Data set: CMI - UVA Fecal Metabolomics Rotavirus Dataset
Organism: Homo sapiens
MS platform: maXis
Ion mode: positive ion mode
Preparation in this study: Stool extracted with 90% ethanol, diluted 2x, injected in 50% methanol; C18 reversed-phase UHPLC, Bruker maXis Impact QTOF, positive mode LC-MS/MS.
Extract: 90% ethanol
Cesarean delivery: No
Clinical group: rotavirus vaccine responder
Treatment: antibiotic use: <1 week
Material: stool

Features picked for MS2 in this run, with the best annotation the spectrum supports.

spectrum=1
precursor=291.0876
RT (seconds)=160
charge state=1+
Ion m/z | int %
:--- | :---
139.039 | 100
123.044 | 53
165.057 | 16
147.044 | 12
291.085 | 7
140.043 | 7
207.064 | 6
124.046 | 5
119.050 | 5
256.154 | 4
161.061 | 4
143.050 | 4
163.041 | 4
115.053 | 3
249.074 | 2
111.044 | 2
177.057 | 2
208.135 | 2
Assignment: epicatechin, C15H14O6, [M+H]+, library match (level 2). SMILES C1(O)Cc2c(O)cc(O)cc2OC1c1ccc(O)c(O)c1 The isomer 3`,4,4`,5,7-Pentahydroxyflavan (Oc1cc(O)c2c(c1)OC(c1ccc(O)c(O)c1)CC2O) fits about as well. Class: Phenylpropanoids and polyketides > Flavonoids.
Peak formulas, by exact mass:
  m/z 111.044 C6H7O2+
  m/z 119.050 C8H7O+
  m/z 123.044 C7H7O2+
  m/z 139.039 C7H7O3+
  m/z 143.050 C10H7O+
  m/z 147.044 C9H7O2+
  m/z 207.064 C11H11O4+
  m/z 291.085 C15H15O6+ (precursor)

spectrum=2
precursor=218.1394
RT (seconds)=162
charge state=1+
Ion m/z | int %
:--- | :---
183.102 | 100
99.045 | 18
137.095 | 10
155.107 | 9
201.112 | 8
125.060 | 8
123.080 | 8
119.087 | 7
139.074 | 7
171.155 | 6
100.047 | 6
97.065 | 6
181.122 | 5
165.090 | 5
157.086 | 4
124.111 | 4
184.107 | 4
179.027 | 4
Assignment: Likely formula C10H16O4 ([M+NH4]+, ion C10H20NO4+). (p = 0.94).
Structure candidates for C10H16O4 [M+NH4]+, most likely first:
  6,9-dioxo-decanoic acid, CC(=O)CCC(=O)CCCCC(=O)O 0.17
  not listed 0.83
Peak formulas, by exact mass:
  m/z 97.065 C6H9O+
  m/z 99.045 C5H7O2+
  m/z 123.080 C8H11O+
  m/z 125.060 C7H9O2+
  m/z 155.107 C9H15O2+
  m/z 157.086 C8H13O3+
  m/z 183.102 C10H15O3+
  m/z 201.112 C10H17O4+

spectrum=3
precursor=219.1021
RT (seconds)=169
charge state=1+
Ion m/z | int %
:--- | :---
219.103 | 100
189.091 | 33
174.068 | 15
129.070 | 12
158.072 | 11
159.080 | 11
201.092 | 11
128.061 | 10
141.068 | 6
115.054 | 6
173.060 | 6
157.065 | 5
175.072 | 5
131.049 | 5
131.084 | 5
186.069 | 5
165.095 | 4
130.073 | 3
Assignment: The ion is C13H15O3+. (p = 1.00).
Peak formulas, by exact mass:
  m/z 115.054 C9H7+
  m/z 128.061 C10H8+•
  m/z 129.070 C10H9+
  m/z 131.049 C9H7O+
  m/z 157.065 C11H9O+
  m/z 158.072 C11H10O+•
  m/z 159.080 C11H11O+
  m/z 173.060 C11H9O2+
  m/z 174.068 C11H10O2+•
  m/z 189.091 C12H13O2+
  m/z 201.092 C13H13O2+
  m/z 219.103 C13H15O3+ (precursor)

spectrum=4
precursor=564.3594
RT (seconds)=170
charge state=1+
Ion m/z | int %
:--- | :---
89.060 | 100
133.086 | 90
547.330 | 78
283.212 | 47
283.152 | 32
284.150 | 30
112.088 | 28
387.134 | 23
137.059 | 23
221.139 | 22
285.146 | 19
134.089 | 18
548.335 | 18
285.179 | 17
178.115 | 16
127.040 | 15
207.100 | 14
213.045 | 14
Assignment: The ion is C24H54NO13+. Likely class: Organooxygen compounds. (p = 0.93).
Peak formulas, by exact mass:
  m/z 89.060 C4H9O2+
  m/z 127.040 C6H7O3+
  m/z 133.086 C6H13O3+
  m/z 221.139 C10H21O5+
  m/z 284.150 C14H22NO5+
  m/z 547.330 C24H51O13+

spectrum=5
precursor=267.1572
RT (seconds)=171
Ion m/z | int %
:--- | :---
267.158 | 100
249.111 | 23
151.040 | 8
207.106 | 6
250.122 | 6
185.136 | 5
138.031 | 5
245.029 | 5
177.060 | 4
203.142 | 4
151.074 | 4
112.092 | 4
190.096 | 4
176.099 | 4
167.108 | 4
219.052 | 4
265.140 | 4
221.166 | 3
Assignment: Unassigned.

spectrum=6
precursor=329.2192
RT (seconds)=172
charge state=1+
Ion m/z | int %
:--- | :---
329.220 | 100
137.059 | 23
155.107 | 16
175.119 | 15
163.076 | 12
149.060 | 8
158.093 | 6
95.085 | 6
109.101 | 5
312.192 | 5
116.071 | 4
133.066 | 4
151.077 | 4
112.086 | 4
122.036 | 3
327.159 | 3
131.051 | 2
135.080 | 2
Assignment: Likely formula C15H28N4O4 ([M+H]+, ion C15H29N4O4+). (p = 0.86).
Peak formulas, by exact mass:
  m/z 95.085 C7H11+
  m/z 109.101 C8H13+
  m/z 112.086 C5H10N3+
  m/z 116.071 C5H10NO2+
  m/z 122.036 C7H6O2+•
  m/z 133.066 C9H9O+
  m/z 135.080 C9H11O+
  m/z 137.059 C8H9O2+
  m/z 149.060 C9H9O2+
  m/z 155.107 C9H15O2+
  m/z 158.093 C6H12N3O2+
  m/z 163.076 C10H11O2+
  m/z 175.119 C6H15N4O2+
  m/z 312.192 C15H26N3O4+
  m/z 329.220 C15H29N4O4+ (precursor)

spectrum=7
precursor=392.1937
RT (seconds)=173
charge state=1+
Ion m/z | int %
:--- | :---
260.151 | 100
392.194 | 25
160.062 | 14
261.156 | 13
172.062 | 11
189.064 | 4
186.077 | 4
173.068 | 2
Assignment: Likely formula C18H25N5O5 ([M+H]+, ion C18H26N5O5+). Likely class: Purine nucleosides. (p = 0.97).
Structure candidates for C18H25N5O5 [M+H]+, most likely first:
  CCCCCC(O)c1cnc2c3ncn(C4OC(CO)C(O)C4O)c3ncn12 (in silico) 0.19
  CCCCCC(O)C#Cc1nc(N)c2ncn(C3OC(CO)C(O)C3O)c2n1 0.12
  not listed 0.69
Peak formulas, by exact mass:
  m/z 160.062 C7H6N5+
  m/z 172.062 C8H6N5+
  m/z 260.151 C13H18N5O+
  m/z 392.194 C18H26N5O5+ (precursor)

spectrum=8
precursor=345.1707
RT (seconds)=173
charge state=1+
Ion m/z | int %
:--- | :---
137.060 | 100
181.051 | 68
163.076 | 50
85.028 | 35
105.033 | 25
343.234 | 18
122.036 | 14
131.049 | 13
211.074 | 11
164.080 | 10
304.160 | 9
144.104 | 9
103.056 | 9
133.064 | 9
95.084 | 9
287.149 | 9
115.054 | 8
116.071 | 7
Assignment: The ion is C20H25O5+. (p = 1.00).
Peak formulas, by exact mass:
  m/z 85.028 C4H5O2+
  m/z 105.033 C7H5O+
  m/z 115.054 C9H7+
  m/z 122.036 C7H6O2+•
  m/z 131.049 C9H7O+
  m/z 137.060 C8H9O2+
  m/z 163.076 C10H11O2+

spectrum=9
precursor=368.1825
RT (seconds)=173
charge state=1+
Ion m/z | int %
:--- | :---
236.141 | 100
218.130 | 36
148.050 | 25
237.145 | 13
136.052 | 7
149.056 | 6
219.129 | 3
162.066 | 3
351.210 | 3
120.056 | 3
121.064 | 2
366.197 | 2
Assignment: Likely formula C17H25N3O6 ([M+H]+, ion C17H26N3O6+). Likely class: Pyrimidine nucleosides. (p = 0.90).
Structure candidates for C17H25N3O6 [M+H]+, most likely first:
  CCCCCC(O)c1cnc2ccn(C3OC(CO)C(O)C3O)c(=O)n12 (in silico) 0.15
  not listed 0.85
Peak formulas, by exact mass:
  m/z 148.050 C7H6N3O+

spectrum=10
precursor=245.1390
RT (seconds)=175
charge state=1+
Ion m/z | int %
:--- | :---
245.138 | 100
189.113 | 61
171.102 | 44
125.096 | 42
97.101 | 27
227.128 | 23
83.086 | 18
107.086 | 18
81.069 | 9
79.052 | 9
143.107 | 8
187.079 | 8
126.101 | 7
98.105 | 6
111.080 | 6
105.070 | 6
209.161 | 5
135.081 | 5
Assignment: The ion is C12H21O5+. (p = 0.99).
Peak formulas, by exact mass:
  m/z 81.069 C6H9+
  m/z 83.086 C6H11+
  m/z 97.101 C7H13+
  m/z 105.070 C8H9+
  m/z 107.086 C8H11+
  m/z 111.080 C7H11O+
  m/z 125.096 C8H13O+
  m/z 135.081 C9H11O+
  m/z 143.107 C8H15O2+
  m/z 171.102 C9H15O3+
  m/z 189.113 C9H17O4+
  m/z 227.128 C12H19O4+
  m/z 245.138 C12H21O5+ (precursor)

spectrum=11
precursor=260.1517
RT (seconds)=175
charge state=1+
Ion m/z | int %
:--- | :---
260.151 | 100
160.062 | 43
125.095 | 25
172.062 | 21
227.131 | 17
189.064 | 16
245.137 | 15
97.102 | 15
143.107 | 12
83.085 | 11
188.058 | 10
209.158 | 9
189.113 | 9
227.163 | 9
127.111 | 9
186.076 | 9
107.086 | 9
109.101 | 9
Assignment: The ion is C13H18N5O+. Likely class: Imidazopyrimidines. (p = 0.96).
Peak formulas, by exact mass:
  m/z 83.085 C6H11+
  m/z 97.102 C7H13+
  m/z 107.086 C8H11+
  m/z 109.101 C8H13+
  m/z 160.062 C7H6N5+
  m/z 172.062 C8H6N5+
  m/z 188.058 C8H6N5O+
  m/z 189.113 C10H13N4+
  m/z 260.151 C13H18N5O+ (precursor)

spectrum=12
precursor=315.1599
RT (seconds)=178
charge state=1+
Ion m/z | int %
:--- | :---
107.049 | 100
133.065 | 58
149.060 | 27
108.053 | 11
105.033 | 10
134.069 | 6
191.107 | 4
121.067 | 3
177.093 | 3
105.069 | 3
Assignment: C19H22O4, [M+H]+: Platyphyllonol or an isomer (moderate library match). c1(CCC(O)CC(=O)CCc2ccc(O)cc2)ccc(O)cc1. Class: Phenylpropanoids and polyketides > Diarylheptanoids.
Peak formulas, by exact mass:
  m/z 105.069 C8H9+
  m/z 107.049 C7H7O+
  m/z 133.065 C9H9O+

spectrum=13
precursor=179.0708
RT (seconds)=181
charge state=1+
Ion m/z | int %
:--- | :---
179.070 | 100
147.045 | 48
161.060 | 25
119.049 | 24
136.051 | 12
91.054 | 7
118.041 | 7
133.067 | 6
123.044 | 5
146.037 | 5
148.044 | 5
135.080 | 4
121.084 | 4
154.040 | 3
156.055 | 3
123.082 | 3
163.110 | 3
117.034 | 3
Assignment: [M+H]+ of C10H10O3. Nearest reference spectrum Coniferyl aldehyde, COc1cc(C=CC=O)ccc1O; the fit is partial, so an isomer is as likely. (Benzenoids > Phenols).
Peak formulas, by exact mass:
  m/z 91.054 C7H7+
  m/z 118.041 C8H6O+•
  m/z 119.049 C8H7O+
  m/z 123.044 C7H7O2+
  m/z 136.051 C8H8O2+•
  m/z 147.045 C9H7O2+
  m/z 161.060 C10H9O2+
  m/z 179.070 C10H11O3+ (precursor)

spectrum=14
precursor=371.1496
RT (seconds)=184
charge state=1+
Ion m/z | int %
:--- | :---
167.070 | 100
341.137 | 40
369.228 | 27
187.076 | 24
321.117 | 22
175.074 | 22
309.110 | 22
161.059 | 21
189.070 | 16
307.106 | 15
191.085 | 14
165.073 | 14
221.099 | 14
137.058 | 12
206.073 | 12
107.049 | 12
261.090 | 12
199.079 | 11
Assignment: The ion is C21H23O6+. (p = 0.94).
Peak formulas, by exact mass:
  m/z 107.049 C7H7O+
  m/z 161.059 C10H9O2+
  m/z 167.070 C9H11O3+
  m/z 187.076 C12H11O2+
  m/z 189.070 C15H9+
  m/z 191.085 C15H11+
  m/z 206.073 C15H10O+•
  m/z 261.090 C18H13O2+

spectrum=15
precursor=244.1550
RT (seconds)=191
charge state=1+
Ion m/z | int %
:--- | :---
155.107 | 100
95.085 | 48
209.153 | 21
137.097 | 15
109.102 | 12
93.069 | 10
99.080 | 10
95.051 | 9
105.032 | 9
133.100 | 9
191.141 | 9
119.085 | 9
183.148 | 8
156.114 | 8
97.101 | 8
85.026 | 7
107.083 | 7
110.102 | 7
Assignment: The ion is C12H22NO4+. (p = 0.98).
Peak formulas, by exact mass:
  m/z 93.069 C7H9+
  m/z 95.085 C7H11+
  m/z 97.101 C7H13+
  m/z 99.080 C6H11O+
  m/z 109.102 C8H13+
  m/z 119.085 C9H11+
  m/z 133.100 C10H13+
  m/z 137.097 C9H13O+
  m/z 155.107 C9H15O2+

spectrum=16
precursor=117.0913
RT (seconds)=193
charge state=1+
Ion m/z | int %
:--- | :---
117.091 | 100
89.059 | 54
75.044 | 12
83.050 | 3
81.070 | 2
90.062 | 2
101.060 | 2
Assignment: Likely formula C6H12O2 ([M+H]+, ion C6H13O2+). Likely class: Fatty Acyls. (p = 0.98).
Structure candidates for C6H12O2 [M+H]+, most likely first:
  hexanoate, CCCCCC(=O)O 0.37
  4-Methylvaleric acid, CC(C)CCC(=O)O 0.07
  2-Methylvaleric Acid, CCCC(C)C(=O)O 0.04
  2,2-dimethylbutyric acid, CCC(C)(C)C(=O)O 0.03
  2-ethylbutyric acid, CCC(CC)C(=O)O 0.03
  not listed 0.46
Peak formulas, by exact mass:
  m/z 75.044 C3H7O2+
  m/z 81.070 C6H9+
  m/z 83.050 C5H7O+
  m/z 89.059 C4H9O2+
  m/z 117.091 C6H13O2+ (precursor)

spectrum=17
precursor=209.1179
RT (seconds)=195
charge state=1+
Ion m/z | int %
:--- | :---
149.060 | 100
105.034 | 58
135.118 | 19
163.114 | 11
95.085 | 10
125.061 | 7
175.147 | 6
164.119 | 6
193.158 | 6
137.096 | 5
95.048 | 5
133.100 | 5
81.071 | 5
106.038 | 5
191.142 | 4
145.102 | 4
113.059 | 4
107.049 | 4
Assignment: Likely formula C12H16O3 ([M+H]+, ion C12H17O3+). (p = 0.93).
Peak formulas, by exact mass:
  m/z 81.071 C6H9+
  m/z 95.085 C7H11+
  m/z 105.034 C7H5O+
  m/z 133.100 C10H13+
  m/z 135.118 C10H15+
  m/z 137.096 C9H13O+
  m/z 145.102 C11H13+
  m/z 149.060 C9H9O2+

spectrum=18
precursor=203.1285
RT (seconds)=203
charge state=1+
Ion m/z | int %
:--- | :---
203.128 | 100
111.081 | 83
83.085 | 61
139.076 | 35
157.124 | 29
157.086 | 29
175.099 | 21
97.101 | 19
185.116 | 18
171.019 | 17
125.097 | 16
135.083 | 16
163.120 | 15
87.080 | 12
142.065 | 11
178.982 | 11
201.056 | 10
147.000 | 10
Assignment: The ion is C10H19O4+. (p = 1.00).
Peak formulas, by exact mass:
  m/z 83.085 C6H11+
  m/z 87.080 C5H11O+
  m/z 97.101 C7H13+
  m/z 111.081 C7H11O+
  m/z 125.097 C8H13O+
  m/z 139.076 C8H11O2+
  m/z 157.086 C8H13O3+
  m/z 203.128 C10H19O4+ (precursor)

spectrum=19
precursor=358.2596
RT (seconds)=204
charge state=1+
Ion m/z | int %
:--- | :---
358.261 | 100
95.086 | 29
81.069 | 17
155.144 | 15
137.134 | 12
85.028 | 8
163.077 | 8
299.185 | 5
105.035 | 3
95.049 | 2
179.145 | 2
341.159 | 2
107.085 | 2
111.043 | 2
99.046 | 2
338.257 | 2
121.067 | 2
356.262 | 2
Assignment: The ion is C19H36NO5+. (p = 1.00).
Peak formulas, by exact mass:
  m/z 81.069 C6H9+
  m/z 85.028 C4H5O2+
  m/z 95.049 C6H7O+
  m/z 95.086 C7H11+
  m/z 107.085 C8H11+
  m/z 137.134 C10H17+
  m/z 155.144 C10H19O+
  m/z 299.185 C16H27O5+
  m/z 358.261 C19H36NO5+ (precursor)

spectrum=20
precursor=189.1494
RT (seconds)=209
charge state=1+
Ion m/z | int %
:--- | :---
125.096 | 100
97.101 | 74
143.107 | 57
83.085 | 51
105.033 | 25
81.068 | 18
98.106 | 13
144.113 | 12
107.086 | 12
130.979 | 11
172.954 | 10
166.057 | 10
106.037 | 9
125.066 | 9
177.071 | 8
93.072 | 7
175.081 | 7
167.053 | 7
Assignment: Likely formula C10H20O3 ([M+H]+, ion C10H21O3+). (p = 0.93).
Structure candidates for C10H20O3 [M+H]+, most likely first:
  r-ethyl-3-hydroxyoctanoate, CCCCCC(O)CC(=O)OCC 0.33
  ethyl 5-hydroxyoctanoate, CCCC(O)CCCC(=O)OCC 0.06
  not listed 0.61
Peak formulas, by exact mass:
  m/z 83.085 C6H11+
  m/z 97.101 C7H13+
  m/z 107.086 C8H11+
  m/z 125.096 C8H13O+
  m/z 143.107 C8H15O2+

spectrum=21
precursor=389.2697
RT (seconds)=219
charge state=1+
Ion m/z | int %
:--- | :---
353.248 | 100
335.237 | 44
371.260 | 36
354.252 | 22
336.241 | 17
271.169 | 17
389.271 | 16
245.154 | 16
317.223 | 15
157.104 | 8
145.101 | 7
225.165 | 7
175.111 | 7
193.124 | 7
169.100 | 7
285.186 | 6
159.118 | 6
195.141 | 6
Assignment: The ion is C24H37O4+. (p = 1.00).
Peak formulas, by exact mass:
  m/z 145.101 C11H13+
  m/z 225.165 C17H21+
  m/z 245.154 C16H21O2+
  m/z 271.169 C18H23O2+
  m/z 285.186 C19H25O2+
  m/z 335.237 C24H31O+
  m/z 353.248 C24H33O2+
  m/z 371.260 C24H35O3+
  m/z 389.271 C24H37O4+ (precursor)

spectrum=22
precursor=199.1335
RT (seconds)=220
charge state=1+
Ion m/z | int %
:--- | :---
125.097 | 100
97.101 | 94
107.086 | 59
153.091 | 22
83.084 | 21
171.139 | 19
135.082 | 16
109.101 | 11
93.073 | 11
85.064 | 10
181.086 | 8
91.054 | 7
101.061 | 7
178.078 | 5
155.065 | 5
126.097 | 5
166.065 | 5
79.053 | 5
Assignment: The ion is C11H19O3+. (p = 1.00).
Structure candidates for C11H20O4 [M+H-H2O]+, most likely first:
  azelaic acid monoethyl ester, CCOC(=O)CCCCCCCC(=O)O 0.30
  not listed 0.70
Peak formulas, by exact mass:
  m/z 85.064 C5H9O+
  m/z 91.054 C7H7+
  m/z 97.101 C7H13+
  m/z 101.061 C5H9O2+
  m/z 107.086 C8H11+
  m/z 109.101 C8H13+
  m/z 125.097 C8H13O+
  m/z 153.091 C9H13O2+
  m/z 171.139 C10H19O2+

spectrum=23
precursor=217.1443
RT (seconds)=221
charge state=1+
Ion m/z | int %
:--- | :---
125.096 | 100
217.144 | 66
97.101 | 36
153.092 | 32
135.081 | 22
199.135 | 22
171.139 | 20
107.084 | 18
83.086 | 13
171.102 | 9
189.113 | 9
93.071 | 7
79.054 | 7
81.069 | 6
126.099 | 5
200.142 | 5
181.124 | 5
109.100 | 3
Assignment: The ion is C11H21O4+. (p = 1.00).
Peak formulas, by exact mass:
  m/z 79.054 C6H7+
  m/z 81.069 C6H9+
  m/z 83.086 C6H11+
  m/z 97.101 C7H13+
  m/z 125.096 C8H13O+
  m/z 135.081 C9H11O+
  m/z 153.092 C9H13O2+
  m/z 171.102 C9H15O3+
  m/z 171.139 C10H19O2+
  m/z 189.113 C9H17O4+
  m/z 217.144 C11H21O4+ (precursor)

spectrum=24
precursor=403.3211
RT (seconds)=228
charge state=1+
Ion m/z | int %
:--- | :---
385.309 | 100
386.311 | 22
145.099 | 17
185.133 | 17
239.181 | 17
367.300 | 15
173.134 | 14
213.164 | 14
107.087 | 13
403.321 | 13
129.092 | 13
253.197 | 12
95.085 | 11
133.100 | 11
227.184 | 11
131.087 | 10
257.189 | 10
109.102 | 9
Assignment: The ion is C26H43O3+. (p = 0.99).
Peak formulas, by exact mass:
  m/z 95.085 C7H11+
  m/z 107.087 C8H11+
  m/z 109.102 C8H13+
  m/z 185.133 C14H17+
  m/z 213.164 C16H21+
  m/z 257.189 C18H25O+
  m/z 367.300 C26H39O+
  m/z 385.309 C26H41O2+
  m/z 403.321 C26H43O3+ (precursor)

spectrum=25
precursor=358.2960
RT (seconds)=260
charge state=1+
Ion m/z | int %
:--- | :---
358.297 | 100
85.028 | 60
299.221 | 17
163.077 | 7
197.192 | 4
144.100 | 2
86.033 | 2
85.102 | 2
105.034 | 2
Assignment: The ion is C20H40NO4+. (p = 0.99).
Peak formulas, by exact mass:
  m/z 85.028 C4H5O2+
  m/z 299.221 C17H31O4+
  m/z 358.297 C20H40NO4+ (precursor)

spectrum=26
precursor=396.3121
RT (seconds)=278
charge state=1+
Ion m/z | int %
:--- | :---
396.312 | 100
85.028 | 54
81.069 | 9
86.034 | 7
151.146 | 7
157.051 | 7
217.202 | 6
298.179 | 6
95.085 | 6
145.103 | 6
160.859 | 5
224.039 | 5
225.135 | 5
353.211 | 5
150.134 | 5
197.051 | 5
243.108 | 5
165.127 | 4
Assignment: The ion is C23H42NO4+. Likely class: Fatty Acyls. (p = 0.97).
Peak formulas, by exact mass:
  m/z 85.028 C4H5O2+
  m/z 95.085 C7H11+
  m/z 157.051 C7H9O4+
  m/z 165.127 C11H17O+
  m/z 225.135 C12H19NO3+•
  m/z 396.312 C23H42NO4+ (precursor)

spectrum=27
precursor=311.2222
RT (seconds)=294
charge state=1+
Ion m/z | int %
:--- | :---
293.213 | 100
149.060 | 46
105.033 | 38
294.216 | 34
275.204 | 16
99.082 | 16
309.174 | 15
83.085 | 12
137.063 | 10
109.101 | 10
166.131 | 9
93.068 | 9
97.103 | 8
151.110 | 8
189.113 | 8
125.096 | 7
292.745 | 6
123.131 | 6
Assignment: Likely formula C18H30O4 ([M+H]+, ion C18H31O4+). (p = 0.96).
Peak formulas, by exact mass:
  m/z 83.085 C6H11+
  m/z 105.033 C7H5O+
  m/z 109.101 C8H13+
  m/z 125.096 C8H13O+
  m/z 149.060 C9H9O2+
  m/z 189.113 C9H17O4+
  m/z 293.213 C18H29O3+

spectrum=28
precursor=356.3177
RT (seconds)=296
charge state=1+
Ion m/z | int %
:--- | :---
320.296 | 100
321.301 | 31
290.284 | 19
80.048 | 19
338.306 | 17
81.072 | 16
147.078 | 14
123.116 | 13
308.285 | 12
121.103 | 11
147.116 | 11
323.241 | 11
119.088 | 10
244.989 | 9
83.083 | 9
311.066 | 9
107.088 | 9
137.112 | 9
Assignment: The ion is C21H42NO3+. (p = 0.98).
Peak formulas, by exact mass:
  m/z 123.116 C9H15+
  m/z 147.116 C11H15+
  m/z 290.284 C20H36N+
  m/z 320.296 C21H38NO+
  m/z 338.306 C21H40NO2+

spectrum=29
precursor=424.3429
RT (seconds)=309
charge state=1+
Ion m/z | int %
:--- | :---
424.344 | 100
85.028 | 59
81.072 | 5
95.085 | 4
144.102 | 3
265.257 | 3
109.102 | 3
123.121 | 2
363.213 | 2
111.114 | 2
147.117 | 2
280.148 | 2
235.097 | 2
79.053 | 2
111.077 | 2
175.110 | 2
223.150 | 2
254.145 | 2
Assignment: acylcarnitine; CAR 18:2; C25H45NO4; [M+H]+.
Peak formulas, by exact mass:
  m/z 85.028 C4H5O2+
  m/z 109.102 C8H13+
  m/z 144.102 C7H14NO2+
  m/z 424.344 C25H46NO4+ (precursor)
